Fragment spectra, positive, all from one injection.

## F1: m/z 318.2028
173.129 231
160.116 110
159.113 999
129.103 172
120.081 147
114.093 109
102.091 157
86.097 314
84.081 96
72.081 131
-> Ion C14H28N3O5+, likely [M+H]+ of C14H27N3O5; structure open. Likely class: Carboxylic acids and derivatives. RT = 221 s.
Possible structures for C14H27N3O5 [M+H]+ (probability): 0.14 Ser-Val-Leu, CC(C)CC(NC(=O)C(NC(=O)C(N)CO)C(C)C)C(=O)O; 0.07 Ser-Val-Ile, CCC(C)C(NC(=O)C(NC(=O)C(N)CO)C(C)C)C(=O)O; 0.79 none of these
Peaks: 72.081: C4H10N+; 84.081: C5H10N+; 86.097: C5H12N+; 102.091: C5H12NO+; 120.081: C8H10N+; 129.103: C6H13N2O+; 159.113: C7H15N2O2+; 173.129: C8H17N2O2+

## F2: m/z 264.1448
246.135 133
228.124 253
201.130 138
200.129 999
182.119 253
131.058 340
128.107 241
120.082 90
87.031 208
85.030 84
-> Ion C11H22NO6+, likely [M+H]+ of C11H21NO6; structure open. Likely class: Carboxylic acids and derivatives. RT = 74 s.
Possible structures for C11H21NO6 [M+H]+ (probability): 0.19 CC(C)CC(NCC(=O)C(O)C(O)CO)C(=O)O; 0.16 CC(C)CC(NCC1(O)OCC(O)C1O)C(=O)O (in silico); 0.65 none of these
Peaks: 128.107: C7H14NO+; 182.119: C10H16NO2+; 200.129: C10H18NO3+; 228.124: C11H18NO4+; 246.135: C11H20NO5+

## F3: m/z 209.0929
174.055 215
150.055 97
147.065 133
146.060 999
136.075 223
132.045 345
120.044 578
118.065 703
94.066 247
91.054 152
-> [M+H]+ of Kynurenine (C10H12N2O3); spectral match. Nc1ccccc1C(=O)CC(N)C(=O)O. Belongs to Organic oxygen compounds > Organooxygen compounds. RT = 68 s.
Peaks: 91.054: C7H7+; 94.066: C6H8N+ (*c1ccccc1N); 118.065: C8H8N+; 120.044: C7H6NO+ (*C(=O)c1ccccc1N); 132.045: C8H6NO+; 146.060: C9H8NO+; 174.055: C10H8NO2+

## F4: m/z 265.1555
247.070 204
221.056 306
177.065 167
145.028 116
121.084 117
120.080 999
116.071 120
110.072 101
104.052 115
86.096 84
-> Ion C14H21N2O3+, likely [M+H]+ of C14H20N2O3; structure open. Likely class: Carboxylic acids and derivatives. RT = 215 s.
Peaks: 86.096: C5H12N+; 116.071: C5H10NO2+; 120.080: C8H10N+; 145.028: C9H5O2+

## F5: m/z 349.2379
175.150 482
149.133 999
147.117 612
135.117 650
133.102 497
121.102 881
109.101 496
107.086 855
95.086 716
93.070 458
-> Precursor ion composition C21H33O4+; no structure assigned. RT = 349 s.
Peaks: 93.070: C7H9+; 95.086: C7H11+; 107.086: C8H11+; 109.101: C8H13+; 121.102: C9H13+; 133.102: C10H13+; 135.117: C10H15+; 147.117: C11H15+; 149.133: C11H17+

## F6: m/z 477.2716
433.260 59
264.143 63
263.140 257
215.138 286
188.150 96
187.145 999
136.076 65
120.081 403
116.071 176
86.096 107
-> Ion C24H37N4O6+, likely [M+H]+ of C24H36N4O6; structure open. Likely class: Polypeptides. RT = 257 s.
Possible structures for C24H36N4O6 [M+H]+ (probability): 0.13 CCC(C)C(NC(=O)C(N)C(C)O)C(=O)NC(Cc1ccccc1)C(=O)N1CCCC1C(=O)O (in silico); 0.08 CC(C)CC(NC(=O)C(N)C(C)O)C(=O)NC(Cc1ccccc1)C(=O)N1CCCC1C(=O)O (in silico); 0.79 none of these
Peaks: 86.096: C5H12N+; 116.071: C5H10NO2+; 120.081: C8H10N+; 136.076: C8H10NO+; 187.145: C9H19N2O2+; 215.138: C10H19N2O3+; 263.140: C14H19N2O3+

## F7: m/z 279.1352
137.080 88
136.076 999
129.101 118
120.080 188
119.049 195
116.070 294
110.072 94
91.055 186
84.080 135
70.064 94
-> C14H18N2O4, [M+H]+: tyrosyl-proline or an isomer (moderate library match). NC(Cc1ccc(O)cc1)C(=O)N1CCCC1C(=O)O. Class: Organic acids and derivatives / Carboxylic acids and derivatives. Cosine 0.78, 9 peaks. RT = 192 s.
Peaks: 84.080: C5H10N+; 91.055: C7H7+; 116.070: C5H10NO2+; 119.049: C8H7O+; 136.076: C8H10NO+

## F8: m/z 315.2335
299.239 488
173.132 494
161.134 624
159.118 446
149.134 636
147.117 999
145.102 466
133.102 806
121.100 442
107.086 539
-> Composition C21H31O2+; not identified further. RT = 360 s.
Peaks: 107.086: C8H11+; 121.100: C9H13+; 133.102: C10H13+; 145.102: C11H13+; 147.117: C11H15+; 149.134: C11H17+; 173.132: C13H17+

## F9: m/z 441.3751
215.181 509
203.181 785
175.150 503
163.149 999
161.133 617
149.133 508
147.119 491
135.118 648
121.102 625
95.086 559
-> Composition C30H49O2+; not identified further. Likely class: Prenol lipids. RT = 467 s.
Peaks: 95.086: C7H11+; 121.102: C9H13+; 149.133: C11H17+; 161.133: C12H17+; 163.149: C12H19+; 215.181: C16H23+

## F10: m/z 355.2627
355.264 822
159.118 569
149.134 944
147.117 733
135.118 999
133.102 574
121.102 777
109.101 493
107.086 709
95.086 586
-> Composition C24H35O2+; not identified further. Likely class: Steroids and steroid derivatives. May be an in-source fragment. RT = 328 s.
Peaks: 95.086: C7H11+; 107.086: C8H11+; 109.101: C8H13+; 121.102: C9H13+; 133.102: C10H13+; 135.118: C10H15+; 147.117: C11H15+; 159.118: C12H15+; 355.264: precursor

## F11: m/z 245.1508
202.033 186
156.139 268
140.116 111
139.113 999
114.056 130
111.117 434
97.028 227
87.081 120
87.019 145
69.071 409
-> Ion C11H21N2O4+, likely [M+H]+ of C11H20N2O4; structure open. Likely class: Carboxylic acids and derivatives. RT = 314 s.
Possible structures for C11H20N2O4 [M+H]+ (probability): 0.46 2-(carbamoylcarbamoyl)-2-ethyl-3-methylhexanoic acid, CCCC(C)C(CC)(C(=O)O)C(=O)NC(N)=O; 0.03 CCC(CC)C(CC)(C(=O)O)C(=O)NC(N)=O (in silico); 0.51 none of these
Peaks: 69.071: C5H9+; 87.019: C2H3N2O2+; 87.081: C5H11O+; 97.028: C5H5O2+; 111.117: C8H15+; 114.056: C5H8NO2+; 139.113: C9H15O+; 156.139: C9H18NO+

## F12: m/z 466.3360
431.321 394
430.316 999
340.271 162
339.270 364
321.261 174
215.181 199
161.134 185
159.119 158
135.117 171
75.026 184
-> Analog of Met-DCA (CSCCC(NC(=O)CCC(C)C1CCC2C3CCC4CC(O)CCC4(C)C3CC(O)C12C)C(=O)O); mass difference -58.0055, -C2H2O2. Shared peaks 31, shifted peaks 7. That gives C27H47NO3S ([M+H]+). The formula is firmer than the structure. RT = 407 s.
Peaks: 75.026: C3H7S+; 135.117: C10H15+; 321.261: C21H37S+; 339.270: C24H35O+; 430.316: C27H44NOS+

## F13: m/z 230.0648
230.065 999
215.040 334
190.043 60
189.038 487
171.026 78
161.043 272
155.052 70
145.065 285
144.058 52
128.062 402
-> Composition C13H12NOS+; not identified further. RT = 352 s.
Peaks: 128.062: C10H8+•; 145.065: C10H9O+; 161.043: C10H9S+; 171.026: C11H7S+; 189.038: C11H9OS+; 215.040: C12H9NOS+•; 230.065: precursor

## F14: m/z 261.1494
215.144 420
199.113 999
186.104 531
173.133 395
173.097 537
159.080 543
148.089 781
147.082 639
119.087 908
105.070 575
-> Composition C16H21O3+; not identified further. RT = 318 s.
Peaks: 105.070: C8H9+; 119.087: C9H11+; 147.082: C10H11O+; 148.089: C10H12O+•; 159.080: C11H11O+; 173.097: C12H13O+; 173.133: C13H17+; 186.104: C13H14O+•; 199.113: C14H15O+; 215.144: C15H19O+

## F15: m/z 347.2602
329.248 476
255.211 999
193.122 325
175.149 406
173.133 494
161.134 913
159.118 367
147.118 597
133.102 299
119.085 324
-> Composition C22H35O3+; not identified further. Likely class: Steroids and steroid derivatives. RT = 333 s.
Possible structures (probability): 0.13 CC1C(=O)OC2CC3C4CCC5CC(O)CCC5(C)C4CCC3(C)C21 as [M+H]+; 0.06 Dinordeoxycholic acid, CC(C(=O)O)C1CCC2C3CCC4CC(O)CCC4(C)C3CC(O)C12C as [M+H-H2O]+; 0.04 Bis-nor-chenodeoxycholic-acid, CC(C(=O)O)C1CCC2C3C(O)CC4CC(O)CCC4(C)C3CCC12C as [M+H-H2O]+; 0.77 none of these
Peaks: 119.085: C9H11+; 133.102: C10H13+; 161.134: C12H17+; 173.133: C13H17+; 175.149: C13H19+; 193.122: C12H17O2+; 255.211: C19H27+; 329.248: C22H33O2+

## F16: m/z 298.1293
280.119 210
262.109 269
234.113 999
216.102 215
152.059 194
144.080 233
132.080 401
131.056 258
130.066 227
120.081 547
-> Ion C14H20NO6+, likely [M+H]+ of C14H19NO6; structure open. Likely class: Carboxylic acids and derivatives. RT = 145 s.
Possible structures for C14H19NO6 [M+H]+ (probability): 0.28 O=C(O)C(Cc1ccccc1)NCC1(O)OCC(O)C1O; 0.05 O=CC(NC(Cc1ccccc1)C(=O)O)C(O)C(O)CO (in silico); 0.03 O=C(O)C(Cc1ccccc1)N=CC(O)C(O)C(O)CO (in silico); 0.64 none of these
Peaks: 120.081: C8H10N+; 130.066: C9H8N+; 132.080: C9H10N+; 216.102: C13H14NO2+; 234.113: C13H16NO3+; 262.109: C14H16NO4+; 280.119: C14H18NO5+

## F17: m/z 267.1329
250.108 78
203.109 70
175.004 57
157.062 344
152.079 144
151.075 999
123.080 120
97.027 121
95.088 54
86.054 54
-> Ion C11H20N2NaO4+, likely [M+Na]+ of C11H20N2O4; structure open. Likely class: Carboxylic acids and derivatives. Another ion of the same compound would help confirm this. RT = 314 s.
Peaks: 97.027: C3H6NaO2+; 123.080: C8H11O+; 151.075: C9H11O2+

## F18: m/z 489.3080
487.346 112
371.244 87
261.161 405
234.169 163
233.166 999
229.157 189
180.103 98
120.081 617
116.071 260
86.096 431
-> Ion C26H41N4O5+, likely [M+H]+ of C26H40N4O5; structure open. RT = 276 s.
Peaks: 86.096: C5H12N+; 116.071: C5H10NO2+; 120.081: C8H10N+; 180.103: C10H14NO2+; 229.157: C14H19N3+•; 261.161: C15H21N2O2+; 371.244: C21H31N4O2+

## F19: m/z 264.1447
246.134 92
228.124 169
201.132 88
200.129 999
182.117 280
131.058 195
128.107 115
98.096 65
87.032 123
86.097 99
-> Level 3: related to the [M+H]+ ion of a known compound, CC(C)(C)C(N)C(=O)OCC(=O)C(O)C(O)C(O)CO, with -CH2O (-30.0106 Da). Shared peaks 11, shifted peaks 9. Formula C11H21NO6, [M+H]+. The formula is firmer than the structure. RT = 45 s.
Peaks: 86.097: C5H12N+; 98.096: C6H12N+; 128.107: C7H14NO+; 182.117: C10H16NO2+; 200.129: C10H18NO3+; 228.124: C11H18NO4+; 246.134: C11H20NO5+

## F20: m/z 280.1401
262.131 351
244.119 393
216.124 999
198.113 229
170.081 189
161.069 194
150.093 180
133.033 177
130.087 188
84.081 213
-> Ion C11H22NO7+, likely [M+H]+ of C11H21NO7; structure open. Likely class: Carboxylic acids and derivatives. RT = 26 s.
Possible structures for C11H21NO7 [M+H]+ (probability): 0.22 CC(C)C(NCC(=O)C(O)C(O)C(O)CO)C(=O)O; 0.20 N-(1-Deoxy-1-fructosyl)valine, CC(C)C(NCC1(O)OC(CO)C(O)C1O)C(=O)O; 0.19 N-(1-deoxy-fructopyranos-1-yl)-valine betaine, CC(C)C(NCC1(O)OCC(O)C(O)C1O)C(=O)O; 0.08 CC(C)C(NC(C=O)C(O)C(O)C(O)CO)C(=O)O; 0.31 none of these
Peaks: 84.081: C5H10N+; 130.087: C6H12NO2+; 170.081: C8H12NO3+; 198.113: C10H16NO3+; 216.124: C10H18NO4+; 244.119: C11H18NO5+

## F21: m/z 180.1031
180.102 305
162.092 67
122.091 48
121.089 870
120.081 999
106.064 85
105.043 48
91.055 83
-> Ion C10H14NO2+, likely [M+H]+ of C10H13NO2; structure open. Likely class: Pyridines and derivatives. RT = 297 s.
Peaks: 91.055: C7H7+; 120.081: C8H10N+; 121.089: C8H11N+•; 162.092: C10H12NO+; 180.102: precursor

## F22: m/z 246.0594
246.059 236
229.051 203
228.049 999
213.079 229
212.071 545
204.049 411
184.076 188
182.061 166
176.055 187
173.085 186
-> Ion C13H12NO2S+, likely [M+H]+ of C13H11NO2S; structure open. RT = 296 s.
Peaks: 173.085: C11H11NO+•; 182.061: C12H8NO+; 184.076: C12H10NO+; 204.049: C11H10NOS+; 212.071: C13H10NO2+; 213.079: C13H11NO2+•; 228.049: C13H10NOS+; 246.059: precursor

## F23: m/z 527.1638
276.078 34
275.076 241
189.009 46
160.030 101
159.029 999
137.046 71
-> Composition C20H24N8NaO8+; not identified further. RT = 62 s.
Possible structures for C10H12N4O4 [2M+Na]+ (probability): 0.30 Deoxyinosine, O=c1[nH]cnc2c1ncn2C1CC(O)C(CO)O1; 0.03 O=c1[nH]cnc2c1ncn2C1OC(CO)CC1O; 0.67 none of these
Peaks: 137.046: C5H5N4O+; 159.029: C6H7O5+

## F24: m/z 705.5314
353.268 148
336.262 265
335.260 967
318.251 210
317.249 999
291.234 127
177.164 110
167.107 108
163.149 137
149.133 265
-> Composition C42H73O8+; not identified further. RT = 350 s.
Peaks: 149.133: C11H17+; 163.149: C12H19+; 167.107: C10H15O2+; 177.164: C13H21+; 291.234: C19H31O2+; 317.249: C21H33O2+; 335.260: C21H35O3+; 353.268: C21H37O4+

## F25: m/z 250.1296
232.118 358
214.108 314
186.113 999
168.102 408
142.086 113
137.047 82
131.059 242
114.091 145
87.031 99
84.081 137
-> Ion C10H20NO6+, likely [M+H]+ of C10H19NO6; structure open. Likely class: Carboxylic acids and derivatives. RT = 26 s.
Possible structures for C10H19NO6 [M+H]+ (probability): 0.30 CC(C)C(NCC(=O)C(O)C(O)CO)C(=O)O; 0.08 O=C(O)CCCCNCC1(O)OCC(O)C1O; 0.62 none of these
Peaks: 84.081: C5H10N+; 114.091: C6H12NO+; 142.086: C7H12NO2+; 168.102: C9H14NO2+; 186.113: C9H16NO3+; 214.108: C10H16NO4+; 232.118: C10H18NO5+

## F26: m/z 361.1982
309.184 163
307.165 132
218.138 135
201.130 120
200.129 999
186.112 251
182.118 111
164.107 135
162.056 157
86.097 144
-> Composition C16H29N2O7+; not identified further. RT = 211 s.
Peaks: 86.097: C5H12N+; 162.056: C9H8NO2+; 164.107: C10H14NO+; 182.118: C10H16NO2+; 186.112: C9H16NO3+; 200.129: C10H18NO3+; 218.138: C10H20NO4+; 307.165: C16H23N2O4+

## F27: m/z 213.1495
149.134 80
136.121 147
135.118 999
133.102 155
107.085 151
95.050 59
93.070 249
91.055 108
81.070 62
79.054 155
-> Ion C12H21O3+, likely [M+H]+ of C12H20O3; structure open. RT = 240 s.
Possible structures for C12H20O3 [M+H]+ (probability): 0.49 cucurbic acid, CCC=CCC1C(O)CCC1CC(=O)O; 0.04 CCC=CCC1CCC(O)C1CC(=O)O; 0.03 CCCCCC12OC(=O)CC1CCC2O; 0.44 none of these
Peaks: 79.054: C6H7+; 81.070: C6H9+; 91.055: C7H7+; 93.070: C7H9+; 95.050: C6H7O+; 107.085: C8H11+; 133.102: C10H13+; 135.118: C10H15+; 149.134: C11H17+

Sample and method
Organism: Rattus norvegicus
Mass spectrometer: impact
Study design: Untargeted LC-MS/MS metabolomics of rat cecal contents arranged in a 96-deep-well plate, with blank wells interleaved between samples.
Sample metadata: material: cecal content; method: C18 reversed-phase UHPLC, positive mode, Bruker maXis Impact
Keywords: GNPS, Metabolomics
